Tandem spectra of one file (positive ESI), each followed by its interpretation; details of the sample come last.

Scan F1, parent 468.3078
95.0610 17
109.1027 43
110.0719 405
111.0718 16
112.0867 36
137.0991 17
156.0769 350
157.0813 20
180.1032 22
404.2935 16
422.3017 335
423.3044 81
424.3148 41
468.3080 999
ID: Likely formula C24H41N3O6 ([M+H]+, ion C24H42N3O6+). Class: Carboxylic acids and derivatives. Estimated probability 0.95. Observed at 243 s.
Assigned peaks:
95.0610: C5H7N2+
110.0719: C5H8N3+
112.0867: C5H10N3+
156.0769: C6H10N3O2+
180.1032: C10H14NO2+
404.2935: C23H38N3O3+ loss of CH2O2 + H2O
422.3017: C23H40N3O4+ loss of CH2O2
468.3080: C24H42N3O6+ precursor

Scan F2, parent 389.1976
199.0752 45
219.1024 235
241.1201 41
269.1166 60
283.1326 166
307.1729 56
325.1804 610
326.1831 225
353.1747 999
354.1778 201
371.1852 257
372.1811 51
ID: Likely formula C22H28O6 ([M+H]+, ion C22H29O6+). Estimated probability 0.96. Observed at 406 s.
Assigned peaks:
199.0752: C13H11O2+
219.1024: C13H15O3+
269.1166: C17H17O3+
283.1326: C18H19O3+
325.1804: C21H25O3+ loss of CH2O2 + H2O
353.1747: C22H25O4+ loss of 2 H2O
371.1852: C22H27O5+ loss of H2O
Structure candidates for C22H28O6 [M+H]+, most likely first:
C=C(C)C1CCC(C)=CC1c1c(O)cc(CCCCC(=O)O)c(C(=O)O)c1O (7%)
CCCCCc1cc2c(c(O)c1C(=O)O)C1C=C(C(=O)O)CCC1C(C)(C)O2 (in silico) (4%)
C=C(C)C1CCC(C(=O)O)=CC1c1c(O)cc(CCCCC)c(C(=O)O)c1O (in silico) (3%)
something else (86%)

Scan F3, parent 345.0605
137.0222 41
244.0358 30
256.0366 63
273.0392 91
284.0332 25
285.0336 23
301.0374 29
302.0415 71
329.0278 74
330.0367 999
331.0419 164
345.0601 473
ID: Likely formula C17H12O8 ([M+H]+, ion C17H13O8+). Class: Flavonoids. Estimated probability 0.95. Observed at 285 s.
Assigned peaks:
273.0392: C14H9O6+ loss of C3H4O2
330.0367: C16H10O8+•
345.0601: C17H13O8+ precursor

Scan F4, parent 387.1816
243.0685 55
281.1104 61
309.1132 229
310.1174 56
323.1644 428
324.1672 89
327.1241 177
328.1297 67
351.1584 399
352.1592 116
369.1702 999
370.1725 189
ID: Tentative composition C22H27O6+. Estimated probability 0.80. Observed at 359 s.
Assigned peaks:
309.1132: C19H17O4+ loss of C3H10O2
323.1644: C21H23O3+ loss of CH2O2 + H2O
327.1241: C19H19O5+ loss of C3H8O
351.1584: C22H23O4+ loss of 2 H2O
369.1702: C22H25O5+ loss of H2O

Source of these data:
Sample origin: Homo sapiens
Instrument: impact
Clinical group: ulcerative colitis
Material: feces
Treatment: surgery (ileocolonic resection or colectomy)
Study: SEED Grants - IBD Fecal
